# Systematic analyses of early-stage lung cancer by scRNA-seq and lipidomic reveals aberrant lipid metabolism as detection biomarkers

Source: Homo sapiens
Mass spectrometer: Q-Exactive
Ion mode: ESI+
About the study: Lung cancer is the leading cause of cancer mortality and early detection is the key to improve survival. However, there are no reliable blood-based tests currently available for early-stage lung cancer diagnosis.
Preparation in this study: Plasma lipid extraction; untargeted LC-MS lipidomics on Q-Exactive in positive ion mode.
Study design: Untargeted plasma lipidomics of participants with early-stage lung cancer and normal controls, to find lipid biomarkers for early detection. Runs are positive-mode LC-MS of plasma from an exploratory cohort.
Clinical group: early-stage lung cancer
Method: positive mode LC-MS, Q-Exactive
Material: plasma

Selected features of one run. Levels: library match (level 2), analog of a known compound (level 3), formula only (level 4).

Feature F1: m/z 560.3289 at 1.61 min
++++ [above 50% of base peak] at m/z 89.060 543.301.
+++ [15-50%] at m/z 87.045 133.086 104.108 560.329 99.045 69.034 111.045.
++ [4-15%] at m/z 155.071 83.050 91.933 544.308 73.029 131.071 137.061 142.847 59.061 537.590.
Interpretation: Composition C24H50NO13+; not identified further. (p = 0.99).
Assigned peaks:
m/z 69.034 C4H5O+
m/z 73.029 C3H5O2+
m/z 83.050 C5H7O+
m/z 87.045 C4H7O2+
m/z 89.060 C4H9O2+
m/z 99.045 C5H7O2+
m/z 111.045 C6H7O2+
m/z 131.071 C6H11O3+
m/z 133.086 C6H13O3+
m/z 137.061 C8H9O2+
m/z 155.071 C8H11O3+
m/z 543.301 C24H47O13+ (loss of NH3)
m/z 560.329 precursor

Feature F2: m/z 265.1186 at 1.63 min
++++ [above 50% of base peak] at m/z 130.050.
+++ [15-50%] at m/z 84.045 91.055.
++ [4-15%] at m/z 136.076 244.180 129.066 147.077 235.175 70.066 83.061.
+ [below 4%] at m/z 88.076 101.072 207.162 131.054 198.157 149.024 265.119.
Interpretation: Level 2: Phenylacetylglutamine | C13H16N2O4 | [M+H]+ | C(C(=O)NC(CCC(N)=O)C(=O)O)c1ccccc1. (Organic acids and derivatives / Carboxylic acids and derivatives).
Assigned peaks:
m/z 83.061 C4H7N2+ (loss of C9H10O4)
m/z 84.045 C4H6NO+ (loss of C9H11NO3)
m/z 91.055 C7H7+ benzyl/tropylium
m/z 101.072 C4H9N2O+ (loss of C9H8O3)
m/z 129.066 C5H9N2O2+ (loss of C8H8O2)
m/z 130.050 C5H8NO3+ (loss of C8H9NO)
m/z 136.076 C8H10NO+ (loss of C5H7NO3)
m/z 147.077 C5H11N2O3+ (loss of C8H6O)
m/z 265.119 precursor

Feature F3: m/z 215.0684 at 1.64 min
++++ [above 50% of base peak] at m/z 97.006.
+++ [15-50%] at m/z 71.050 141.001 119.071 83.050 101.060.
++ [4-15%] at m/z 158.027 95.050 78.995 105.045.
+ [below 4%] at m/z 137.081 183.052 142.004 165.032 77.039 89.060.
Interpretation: C6H16O6P+; most likely C6H15O6P as [M+H]+. No structure assigned. Likely class: Organic phosphonic acids and derivatives. (p = 0.98).
Chance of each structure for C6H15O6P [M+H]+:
CP(=O)(O)OCC(CO)(CO)CO (in silico) 0.19
CC(O)(CO)C(O)COP(C)(=O)O 0.03
none of these 0.78
Assigned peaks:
m/z 71.050 C4H7O+ (loss of C2H9O5P)
m/z 83.050 C5H7O+ (loss of CH9O5P)
m/z 95.050 C6H7O+ (loss of H9O5P)
m/z 97.006 CH6O3P+ (loss of C5H10O3)
m/z 101.060 C5H9O2+ (loss of CH7O4P)
m/z 119.071 C5H11O3+ (loss of CH5O3P)

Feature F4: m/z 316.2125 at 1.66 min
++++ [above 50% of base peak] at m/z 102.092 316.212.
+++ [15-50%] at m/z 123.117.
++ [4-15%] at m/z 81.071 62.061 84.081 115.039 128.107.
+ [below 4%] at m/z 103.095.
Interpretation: C16H30NO5+; most likely C16H29NO5 as [M+H]+. No structure assigned. Likely class: Fatty Acyls. (p = 0.91).
Chance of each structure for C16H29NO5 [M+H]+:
COC(=O)CCC(=O)OCCN1C(C)(C)CC(O)CC1(C)C 0.11
CC1(C)CC(OC(=O)CCCC(=O)O)CC(C)(C)N1CCO (in silico) 0.03
COC(=O)CCC(=O)OC1CC(C)(C)N(CCO)C(C)(C)C1 (in silico) 0.03
none of these 0.83
Assigned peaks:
m/z 62.061 C2H8NO+
m/z 81.071 C6H9+
m/z 84.081 C5H10N+
m/z 102.092 C5H12NO+
m/z 115.039 C5H7O3+
m/z 123.117 C9H15+ (loss of C7H15NO5)
m/z 128.107 C7H14NO+ (loss of C9H16O4)
m/z 316.212 precursor

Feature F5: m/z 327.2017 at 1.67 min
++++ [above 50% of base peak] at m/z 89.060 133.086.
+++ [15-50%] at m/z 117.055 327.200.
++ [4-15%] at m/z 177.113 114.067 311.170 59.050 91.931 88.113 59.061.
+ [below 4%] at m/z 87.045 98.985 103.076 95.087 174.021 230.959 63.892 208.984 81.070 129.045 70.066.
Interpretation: C14H30O8, seen as [M+H]+; assigned to heptaethylene glycol, OCCOCCOCCOCCOCCOCCOCCO. Likely class: Organooxygen compounds. (p = 0.92).
Chance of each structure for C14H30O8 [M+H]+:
heptaethylene glycol, OCCOCCOCCOCCOCCOCCOCCO 0.92
none of these 0.08
Assigned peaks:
m/z 59.050 C3H7O+
m/z 89.060 C4H9O2+
m/z 117.055 C5H9O3+
m/z 133.086 C6H13O3+ (loss of C8H18O5)
m/z 177.113 C8H17O4+ (loss of C6H14O4)
m/z 311.170 C13H27O8+ (loss of CH4)
m/z 327.200 precursor

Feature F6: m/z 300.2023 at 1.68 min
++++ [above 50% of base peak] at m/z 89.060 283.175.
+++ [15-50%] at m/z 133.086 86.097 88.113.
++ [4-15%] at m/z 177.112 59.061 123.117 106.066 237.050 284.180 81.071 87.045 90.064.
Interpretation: Composition C12H30NO7+; not identified further. Likely class: Organooxygen compounds. (p = 1.00).
Assigned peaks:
m/z 81.071 C6H9+
m/z 87.045 C4H7O2+
m/z 89.060 C4H9O2+
m/z 123.117 C9H15+ (loss of C3H15NO7)
m/z 133.086 C6H13O3+ (loss of C6H17NO4)
m/z 283.175 C12H27O7+ (loss of NH3)

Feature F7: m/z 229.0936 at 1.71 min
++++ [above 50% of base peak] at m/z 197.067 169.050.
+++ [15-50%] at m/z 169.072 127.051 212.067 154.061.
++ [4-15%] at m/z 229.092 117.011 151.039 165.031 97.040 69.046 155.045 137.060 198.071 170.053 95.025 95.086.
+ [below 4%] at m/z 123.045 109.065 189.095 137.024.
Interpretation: C8H13N4O4+; most likely C8H12N4O4 as [M+H]+. No structure assigned. (p = 0.77).
Assigned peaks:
m/z 69.046 C3H5N2+ (loss of C5H8N2O4)
m/z 95.025 C4H3N2O+ (loss of C4H10N2O3)
m/z 97.040 C4H5N2O+ (loss of C4H8N2O3)
m/z 127.051 C5H7N2O2+ (loss of C3H6N2O2)
m/z 154.061 C6H8N3O2+ (loss of C2H5NO2)
m/z 155.045 C6H7N2O3+ (loss of C2H6N2O)
m/z 165.031 C7H5N2O3+ (loss of CH8N2O)
m/z 169.072 C6H9N4O2+ (loss of C2H4O2)
m/z 197.067 C7H9N4O3+ (loss of CH4O)
m/z 212.067 C8H10N3O4+ (loss of NH3)
m/z 229.092 precursor

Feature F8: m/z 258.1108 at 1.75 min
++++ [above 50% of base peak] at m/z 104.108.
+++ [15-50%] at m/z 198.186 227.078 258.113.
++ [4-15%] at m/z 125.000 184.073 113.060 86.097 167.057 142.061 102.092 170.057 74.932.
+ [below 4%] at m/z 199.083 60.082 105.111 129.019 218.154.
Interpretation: Composition C8H21NO6P+; not identified further. Likely class: Glycerophospholipids. (p = 0.91).
Assigned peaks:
m/z 86.097 C5H12N+ (loss of C3H9O6P)
m/z 102.092 C5H12NO+ (loss of C3H9O5P)
m/z 104.108 C5H14NO+ (loss of C3H7O5P)
m/z 113.060 C6H9O2+ (loss of C2H12NO4P)
m/z 125.000 C2H6O4P+ (loss of C6H15NO2)
m/z 184.073 C5H15NO4P+ (loss of C3H6O2)
m/z 258.113 precursor

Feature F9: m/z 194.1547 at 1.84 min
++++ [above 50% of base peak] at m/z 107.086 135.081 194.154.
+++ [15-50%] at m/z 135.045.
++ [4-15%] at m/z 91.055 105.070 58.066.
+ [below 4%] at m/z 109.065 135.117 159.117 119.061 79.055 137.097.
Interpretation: Composition C12H20NO+; not identified further. (p = 0.99).
Assigned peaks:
m/z 58.066 C3H8N+ (loss of C9H12O)
m/z 91.055 C7H7+ (loss of C5H13NO)
m/z 105.070 C8H9+ (loss of C4H11NO)
m/z 107.086 C8H11+ (loss of C4H9NO)
m/z 135.081 C9H11O+ (loss of C3H9N)
m/z 194.154 precursor

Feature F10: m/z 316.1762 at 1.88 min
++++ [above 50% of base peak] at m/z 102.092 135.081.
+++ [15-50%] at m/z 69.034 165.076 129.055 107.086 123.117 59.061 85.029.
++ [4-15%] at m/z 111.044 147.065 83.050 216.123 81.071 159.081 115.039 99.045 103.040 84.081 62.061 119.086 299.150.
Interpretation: Composition C15H26NO6+; not identified further. (p = 0.96).
Assigned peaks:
m/z 69.034 C4H5O+
m/z 81.071 C6H9+
m/z 83.050 C5H7O+
m/z 85.029 C4H5O2+
m/z 99.045 C5H7O2+
m/z 103.040 C4H7O3+
m/z 107.086 C8H11+
m/z 111.044 C6H7O2+
m/z 115.039 C5H7O3+
m/z 119.086 C9H11+ (loss of C6H15NO6)
m/z 123.117 C9H15+ (loss of C6H11NO6)
m/z 129.055 C6H9O3+ (loss of C9H17NO3)
m/z 135.081 C9H11O+ (loss of C6H15NO5)
m/z 147.065 C6H11O4+ (loss of C9H15NO2)
m/z 159.081 C11H11O+ (loss of C4H15NO5)
m/z 165.076 C6H13O5+ (loss of C9H13NO)
m/z 216.123 C10H18NO4+ (loss of C5H8O2)
m/z 299.150 C15H23O6+ (loss of NH3)

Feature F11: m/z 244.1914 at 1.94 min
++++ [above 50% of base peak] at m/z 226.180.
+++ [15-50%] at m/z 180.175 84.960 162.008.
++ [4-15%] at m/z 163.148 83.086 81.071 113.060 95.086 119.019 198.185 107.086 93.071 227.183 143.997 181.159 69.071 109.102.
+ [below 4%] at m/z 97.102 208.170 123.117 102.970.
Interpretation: C13H26NO3+; most likely C13H25NO3 as [M+H]+. No structure assigned. Likely class: Fatty Acyls. (p = 0.94).
Chance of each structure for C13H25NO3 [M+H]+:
13-amino-13-oxotridecanoic acid, NC(=O)CCCCCCCCCCCC(=O)O (in silico) 0.21
none of these 0.79
Assigned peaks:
m/z 69.071 C5H9+ (loss of C8H17NO3)
m/z 81.071 C6H9+ (loss of C7H17NO3)
m/z 83.086 C6H11+ (loss of C7H15NO3)
m/z 93.071 C7H9+ (loss of C6H17NO3)
m/z 95.086 C7H11+ (loss of C6H15NO3)
m/z 107.086 C8H11+ (loss of C5H15NO3)
m/z 109.102 C8H13+ (loss of C5H13NO3)
m/z 113.060 C6H9O2+ (loss of C7H17NO)
m/z 163.148 C12H19+ (loss of CH7NO3)
m/z 180.175 C12H22N+ (loss of CH2O2 + H2O)
m/z 181.159 C12H21O+ (loss of CH5NO2)
m/z 198.185 C12H24NO+ (loss of CH2O2)
m/z 226.180 C13H24NO2+ (loss of H2O)

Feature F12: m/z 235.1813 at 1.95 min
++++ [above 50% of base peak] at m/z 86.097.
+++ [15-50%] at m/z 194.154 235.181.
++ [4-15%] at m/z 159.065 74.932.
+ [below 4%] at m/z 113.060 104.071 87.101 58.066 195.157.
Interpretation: C14H23N2O+; most likely C14H22N2O as [M+H]+. No structure assigned. (p = 0.99).
Assigned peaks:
m/z 86.097 C5H12N+ (loss of C9H11NO)
m/z 194.154 C12H20NO+ (loss of C2H3N)
m/z 235.181 precursor

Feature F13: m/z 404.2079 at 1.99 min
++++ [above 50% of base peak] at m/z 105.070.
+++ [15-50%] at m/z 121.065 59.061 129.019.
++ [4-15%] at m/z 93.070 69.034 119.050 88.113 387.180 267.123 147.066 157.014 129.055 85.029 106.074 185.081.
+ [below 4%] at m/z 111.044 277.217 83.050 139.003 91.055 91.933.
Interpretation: C22H30NO6+; most likely C22H26O6 as [M+NH4]+. No structure assigned. (p = 0.93).
Chance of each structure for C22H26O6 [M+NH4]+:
Cc1ccc(C2OC3COC(c4ccc(C)cc4)OC3C(C(O)CO)O2)cc1 0.47
Cc1ccc(C2OCC(C(O)C(O)C3COC(c4ccc(C)cc4)O3)O2)cc1 0.09
Cc1ccccc1C1OC2COC(c3ccccc3C)OC2C(C(O)CO)O1 0.04
Cc1ccc(C2OCC(C3OC(c4ccc(C)cc4)OC3C(O)CO)O2)cc1 0.03
none of these 0.37
Assigned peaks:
m/z 69.034 C4H5O+
m/z 85.029 C4H5O2+
m/z 93.070 C7H9+
m/z 105.070 C8H9+
m/z 119.050 C8H7O+
m/z 121.065 C8H9O+
m/z 129.019 C5H5O4+
m/z 129.055 C6H9O3+
m/z 147.066 C6H11O4+
m/z 157.014 C6H5O5+
m/z 185.081 C9H13O4+
m/z 267.123 C14H19O5+ (loss of C8H11NO)
m/z 387.180 C22H27O6+ (loss of NH3)

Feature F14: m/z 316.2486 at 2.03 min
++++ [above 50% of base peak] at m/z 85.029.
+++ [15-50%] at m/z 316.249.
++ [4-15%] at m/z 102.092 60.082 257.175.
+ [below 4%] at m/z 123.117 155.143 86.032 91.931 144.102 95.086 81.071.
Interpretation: CAR 10:0, C17H33NO4, [M+H]+ (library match). Belongs to acylcarnitine.
Assigned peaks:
m/z 60.082 C3H10N+
m/z 81.071 C6H9+
m/z 85.029 C4H5O2+
m/z 95.086 C7H11+
m/z 144.102 C7H14NO2+ (loss of C10H20O2)
m/z 155.143 C10H19O+ (loss of C7H15NO3)
m/z 257.175 C14H25O4+ (loss of C3H9N)
m/z 316.249 precursor

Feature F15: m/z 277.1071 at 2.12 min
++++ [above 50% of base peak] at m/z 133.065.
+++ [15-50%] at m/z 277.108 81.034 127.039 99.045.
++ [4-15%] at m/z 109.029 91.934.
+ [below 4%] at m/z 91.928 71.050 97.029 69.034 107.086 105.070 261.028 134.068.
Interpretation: Composition C15H17O5+; not identified further. (p = 0.99).
Assigned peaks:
m/z 81.034 C5H5O+ (loss of C10H12O4)
m/z 99.045 C5H7O2+ (loss of C10H10O3)
m/z 109.029 C6H5O2+ (loss of C9H12O3)
m/z 127.039 C6H7O3+ (loss of C9H10O2)
m/z 133.065 C9H9O+ (loss of C6H8O4)
m/z 277.108 precursor

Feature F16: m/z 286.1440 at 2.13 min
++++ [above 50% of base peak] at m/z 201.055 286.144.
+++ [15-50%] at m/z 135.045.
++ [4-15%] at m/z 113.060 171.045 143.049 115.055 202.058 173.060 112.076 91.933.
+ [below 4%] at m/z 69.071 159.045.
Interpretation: Level 2: Piperine | C17H19NO3 | [M+H]+ | O=C(C=CC=Cc1ccc2c(c1)OCO2)N1CCCCC1. Class: Alkaloids and derivatives.
Assigned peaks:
m/z 69.071 C5H9+
m/z 112.076 C6H10NO+ (loss of C11H10O2)
m/z 115.055 C9H7+ (loss of C8H13NO3)
m/z 135.045 C8H7O2+ (loss of C9H13NO)
m/z 143.049 C10H7O+ (loss of C7H13NO2)
m/z 159.045 C10H7O2+ (loss of C7H13NO)
m/z 171.045 C11H7O2+ (loss of C6H13NO)
m/z 173.060 C11H9O2+ (loss of C6H11NO)
m/z 201.055 C12H9O3+ (loss of C5H11N)
m/z 286.144 precursor

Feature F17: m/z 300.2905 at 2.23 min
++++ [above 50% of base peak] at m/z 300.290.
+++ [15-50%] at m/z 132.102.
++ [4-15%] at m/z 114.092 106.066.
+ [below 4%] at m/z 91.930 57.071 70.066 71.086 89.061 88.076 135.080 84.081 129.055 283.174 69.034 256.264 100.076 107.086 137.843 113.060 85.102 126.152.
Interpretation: Composition C18H38NO2+; not identified further. Possibly formed in the source. (p = 1.00).
Assigned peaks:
m/z 57.071 C4H9+
m/z 69.034 C4H5O+
m/z 70.066 C4H8N+
m/z 71.086 C5H11+
m/z 84.081 C5H10N+
m/z 88.076 C4H10NO+
m/z 100.076 C5H10NO+
m/z 114.092 C6H12NO+ (loss of C12H26O)
m/z 132.102 C6H14NO2+ (loss of C12H24)
m/z 256.264 C16H34NO+ (loss of C2H4O)
m/z 300.290 precursor

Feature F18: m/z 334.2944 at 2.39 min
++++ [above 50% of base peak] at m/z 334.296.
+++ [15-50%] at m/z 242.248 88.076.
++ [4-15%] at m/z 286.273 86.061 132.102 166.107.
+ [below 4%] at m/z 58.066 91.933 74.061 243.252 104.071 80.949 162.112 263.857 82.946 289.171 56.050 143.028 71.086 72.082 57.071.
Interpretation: C18H40NO4+; most likely C18H39NO4 as [M+H]+. No structure assigned. Likely class: Organonitrogen compounds. (p = 0.92).
Chance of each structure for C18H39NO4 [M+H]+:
CCCCCCCCCCCC[N+]([O-])(CCO)CCOCCO (in silico) 0.12
3-[2,3-dihydroxypropyl(dodecyl)amino]propane-1,2-diol, CCCCCCCCCCCCN(CC(O)CO)CC(O)CO 0.11
none of these 0.77
Assigned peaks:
m/z 58.066 C3H8N+
m/z 74.061 C3H8NO+
m/z 86.061 C4H8NO+
m/z 88.076 C4H10NO+
m/z 104.071 C4H10NO2+
m/z 132.102 C6H14NO2+
m/z 162.112 C7H16NO3+ (loss of C11H24O)
m/z 166.107 C6H16NO4+ (loss of C12H24)
m/z 242.248 C15H32NO+ (loss of C3H8O3)
m/z 286.273 C17H36NO2+ (loss of CH4O2)
m/z 334.296 precursor

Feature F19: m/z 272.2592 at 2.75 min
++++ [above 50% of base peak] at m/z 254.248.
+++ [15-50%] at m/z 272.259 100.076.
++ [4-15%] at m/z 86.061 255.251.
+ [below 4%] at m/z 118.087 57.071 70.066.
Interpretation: C16H34NO2+; most likely C16H33NO2 as [M+H]+. No structure assigned. (p = 0.81).
Chance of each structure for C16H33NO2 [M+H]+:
CCCCCCCCCCCCN1CCOC(O)C1 (in silico) 0.11
none of these 0.89
Assigned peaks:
m/z 86.061 C4H8NO+ (loss of C12H26O)
m/z 100.076 C5H10NO+ (loss of C11H24O)
m/z 254.248 C16H32NO+ (loss of H2O)
m/z 272.259 precursor

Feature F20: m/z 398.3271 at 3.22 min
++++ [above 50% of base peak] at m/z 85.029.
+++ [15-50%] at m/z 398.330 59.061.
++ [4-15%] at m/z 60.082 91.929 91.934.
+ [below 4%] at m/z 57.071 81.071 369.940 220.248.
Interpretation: Composition C23H44NO4+; not identified further. Likely class: Fatty Acyls. (p = 1.00).
Assigned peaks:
m/z 60.082 C3H10N+
m/z 85.029 C4H5O2+
m/z 398.330 precursor

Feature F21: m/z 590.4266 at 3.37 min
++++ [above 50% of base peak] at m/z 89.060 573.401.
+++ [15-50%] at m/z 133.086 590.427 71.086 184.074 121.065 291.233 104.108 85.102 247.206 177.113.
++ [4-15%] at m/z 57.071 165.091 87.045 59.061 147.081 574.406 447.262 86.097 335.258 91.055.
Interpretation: The ion is best explained as C31H60NO9+.
Assigned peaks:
m/z 57.071 C4H9+
m/z 71.086 C5H11+
m/z 85.102 C6H13+
m/z 87.045 C4H7O2+
m/z 91.055 C7H7+
m/z 121.065 C8H9O+
m/z 147.081 C10H11O+
m/z 165.091 C10H13O2+
m/z 247.206 C17H27O+
m/z 291.233 C19H31O2+
m/z 447.262 C22H39O9+ (loss of C9H21N)
m/z 573.401 C31H57O9+ (loss of NH3)
m/z 590.427 precursor

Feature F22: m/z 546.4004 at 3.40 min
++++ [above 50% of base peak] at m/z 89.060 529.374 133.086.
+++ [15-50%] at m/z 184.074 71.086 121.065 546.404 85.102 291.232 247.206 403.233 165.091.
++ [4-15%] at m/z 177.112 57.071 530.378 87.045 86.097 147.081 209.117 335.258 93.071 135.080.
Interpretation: Precursor ion composition C29H56NO8+; no structure assigned.
Assigned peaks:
m/z 57.071 C4H9+
m/z 71.086 C5H11+
m/z 85.102 C6H13+
m/z 87.045 C4H7O2+
m/z 93.071 C7H9+
m/z 121.065 C8H9O+
m/z 135.080 C9H11O+
m/z 147.081 C10H11O+
m/z 165.091 C10H13O2+
m/z 209.117 C12H17O3+
m/z 247.206 C17H27O+
m/z 291.232 C19H31O2+
m/z 403.233 C20H35O8+ (loss of C9H21N)
m/z 529.374 C29H53O8+ (loss of NH3)
m/z 546.404 precursor

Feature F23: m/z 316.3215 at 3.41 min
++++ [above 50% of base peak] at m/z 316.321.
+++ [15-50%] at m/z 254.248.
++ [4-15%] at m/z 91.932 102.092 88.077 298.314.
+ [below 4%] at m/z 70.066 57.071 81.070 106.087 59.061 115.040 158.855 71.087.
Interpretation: Composition C19H42NO2+; not identified further. (p = 1.00).
Assigned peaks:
m/z 57.071 C4H9+
m/z 71.087 C5H11+
m/z 81.070 C6H9+
m/z 254.248 C16H32NO+ (loss of C3H10O)
m/z 298.314 C19H40NO+ (loss of H2O)
m/z 316.321 precursor

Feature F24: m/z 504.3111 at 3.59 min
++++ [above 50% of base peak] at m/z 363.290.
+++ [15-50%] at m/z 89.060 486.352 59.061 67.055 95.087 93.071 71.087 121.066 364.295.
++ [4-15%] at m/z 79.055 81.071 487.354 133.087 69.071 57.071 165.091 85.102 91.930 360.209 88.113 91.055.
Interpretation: [M+H]+ of LPE 20:3, C25H46NO7P (rule-based lipid annotation).
Assigned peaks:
m/z 57.071 C4H9+
m/z 67.055 C5H7+
m/z 69.071 C5H9+
m/z 71.087 C5H11+
m/z 79.055 C6H7+
m/z 81.071 C6H9+
m/z 85.102 C6H13+
m/z 88.113 C5H14N+
m/z 91.055 C7H7+
m/z 93.071 C7H9+
m/z 95.087 C7H11+
m/z 121.066 C8H9O+
m/z 165.091 C10H13O2+
m/z 363.290 C23H39O3+ (loss of C2H8NO4P)

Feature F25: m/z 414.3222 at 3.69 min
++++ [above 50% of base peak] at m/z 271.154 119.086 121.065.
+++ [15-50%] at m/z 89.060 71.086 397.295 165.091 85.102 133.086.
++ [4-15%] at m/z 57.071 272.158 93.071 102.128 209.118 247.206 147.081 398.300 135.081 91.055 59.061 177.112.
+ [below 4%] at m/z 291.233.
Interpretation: Composition C23H44NO5+; not identified further. (p = 1.00).
Assigned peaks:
m/z 57.071 C4H9+
m/z 71.086 C5H11+
m/z 85.102 C6H13+
m/z 91.055 C7H7+
m/z 93.071 C7H9+
m/z 119.086 C9H11+
m/z 121.065 C8H9O+
m/z 135.081 C9H11O+
m/z 147.081 C10H11O+
m/z 165.091 C10H13O2+
m/z 209.118 C12H17O3+
m/z 271.154 C14H23O5+ (loss of C9H21N)
m/z 397.295 C23H41O5+ (loss of NH3)
